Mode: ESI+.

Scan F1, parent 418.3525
72.0816	288	C4H10N+
84.0815	79	C5H10N+
86.0971	137	C5H12N+
114.0917	524	C6H12NO+
116.1074	187	C6H14NO+
132.1021	109	C6H14NO2+
155.0102	82
160.0967	242	C7H14NO3+
336.1926	127
418.3529	999	precursor
-> Ion C23H48NO5+, likely [M+H]+ of C23H47NO5; structure open. Energy setting: 27.5.
Structure candidates for C23H47NO5 [M+H]+, most likely first: CCCCCCCCCCCCCCC(O)C(O)C(CO)NC(C(=O)O)C(C)C (in silico) 14%; none of these 86%

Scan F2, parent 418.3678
57.0708	285	C4H9+
71.0863	243	C5H11+
85.1018	120	C6H13+
93.0705	44	C7H9+
121.0650	999	C8H9O+
138.0914	137	C8H12NO+
418.3688	650	precursor
-> The ion is C27H48NO2+. Energy setting: 27.5.

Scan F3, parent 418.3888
54.9225	28
58.0661	48	C3H8N+
88.0763	224	C4H10NO+
104.0708	39	C4H10NO2+
162.1128	53	C7H16NO3+
279.2473	41
320.0904	37
326.3412	324	C21H44NO+ (loss of C3H8O3)
370.3679	131	C23H48NO2+ (loss of CH4O2)
418.3894	999	precursor
-> The ion is C24H52NO4+. Energy setting: 27.5.

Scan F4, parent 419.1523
85.0291	9	C4H5O2+
87.9910	7
137.0590	9	C8H9O2+
256.0974	9
257.0999	26	C10H18NaO6+ (loss of C6H10O5)
287.1107	61	C11H20NaO7+ (loss of C5H8O4)
392.3922	6
419.1521	999	precursor
-> Ion C16H28NaO11+, likely [M+Na]+ of C16H28O11; structure open. Energy setting: 27.5.

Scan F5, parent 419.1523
85.0291	9	C4H5O2+
87.9910	7
137.0590	9	C8H9O2+
256.0974	9
257.0999	26	C10H18NaO6+ (loss of C6H10O5)
287.1107	61	C11H20NaO7+ (loss of C5H8O4)
392.3922	6
419.1521	999	precursor
-> Ion C16H28NaO11+, likely [M+Na]+ of C16H28O11; structure open. Energy setting: 27.5.

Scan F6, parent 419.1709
55.0187	343	C3H3O+
123.0441	237	C7H7O2+
159.0804	110	C11H11O+
161.0602	124	C10H9O2+
167.0701	681	C9H11O3+
177.0550	417	C10H9O3+
181.0494	716	C9H9O4+
183.0653	319	C9H11O4+
209.0811	560	C11H13O4+
419.1679	999	precursor
-> The ion is C22H27O8+. Energy setting: 27.5.
Structure candidates, most likely first: syringaresinol, COc1cc(C2OCC3C(c4cc(OC)c(O)c(OC)c4)OCC23)cc(OC)c1O as [M+H]+ 15%; COc1cc(C2OC(c3cc(OC)c(O)c(OC)c3)C(CO)C2CO)cc(OC)c1O as [M+H-H2O]+ 5%; none of these 80%

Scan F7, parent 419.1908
69.0343	59	C4H5O+
81.0342	135	C5H5O+
85.0290	119	C4H5O2+
99.0446	999	C5H7O2+
127.0395	57	C6H7O3+
133.0649	121	C9H9O+
137.0598	158	C8H9O2+
141.0910	235	C8H13O2+
159.1013	103	C8H15O3+
257.1387	85	C13H21O5+ (loss of C6H10O5)
-> Ion formula probably C19H31O10+. Energy setting: 27.5.

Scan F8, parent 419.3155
55.0552	395	C4H7+
79.0550	312	C6H7+
81.0706	339	C6H9+
83.0863	299	C6H11+
93.0705	448	C7H9+
95.0861	309	C7H11+
97.1018	414	C7H13+
107.0859	349	C8H11+
259.2054	296	C18H27O+ (loss of C8H16O3)
419.3163	999	precursor
-> The ion is C26H43O4+. Energy setting: 27.5.

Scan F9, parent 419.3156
93.0704	217	C7H9+
107.0861	310	C8H11+
121.0649	110	C8H9O+
133.1013	470	C10H13+
135.1163	65	C10H15+
161.0960	267	C11H13O+
179.1067	999	C11H15O2+
419.3158	185	precursor
-> Ion formula probably C26H43O4+. Energy setting: 27.5.

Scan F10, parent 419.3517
141.0548	46	C7H9O3+
153.0546	999	C8H9O3+
419.3507	340	precursor
-> Ion C27H47O3+, likely [M+H]+ of C27H46O3; structure open. Energy setting: 27.5.
Structure candidates for C27H46O3 [M+H]+, most likely first: CCCCCCCCCCCCCCCCCCCCC1=CC(=O)C=C(OC)C1=O (in silico) 8%; COc1c(O)cc(O)cc1CCC(C)CCCC(C)CCCC(C)CCC=C(C)C 4%; none of these 88%

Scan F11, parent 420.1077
320.0912	176	C19H14NO4+ (loss of C4H4O3)
331.0834	127	C20H13NO4+•
346.0705	89	C20H12NO5+ (loss of C3H6O2)
360.0869	233	C21H14NO5+ (loss of C2H4O2)
376.1187	52	C22H18NO5+ (loss of CO2)
387.0727	52	C22H13NO6+•
388.0815	254	C22H14NO6+ (loss of CH4O)
389.0885	84	C22H15NO6+•
402.0967	138	C23H16NO6+ (loss of H2O)
420.1068	999	precursor
-> Ion C23H18NO7+, likely [M+H]+ of C23H17NO7; structure open. Energy setting: 27.5.

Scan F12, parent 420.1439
236.0704	47	C15H10NO2+ (loss of C9H12O4)
292.0967	117	C18H14NO3+ (loss of C6H8O3)
307.0836	40
320.0917	128	C19H14NO4+ (loss of C5H8O2)
321.0993	319	C19H15NO4+•
322.1074	110	C19H16NO4+ (loss of C5H6O2)
336.1229	999	C20H18NO4+ (loss of C4H4O2)
420.1440	629	precursor
-> The ion is C24H22NO6+. Energy setting: 27.5.

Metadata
Species named by the depositors: Coptis chinensis
MS platform: Q Exactive
Project: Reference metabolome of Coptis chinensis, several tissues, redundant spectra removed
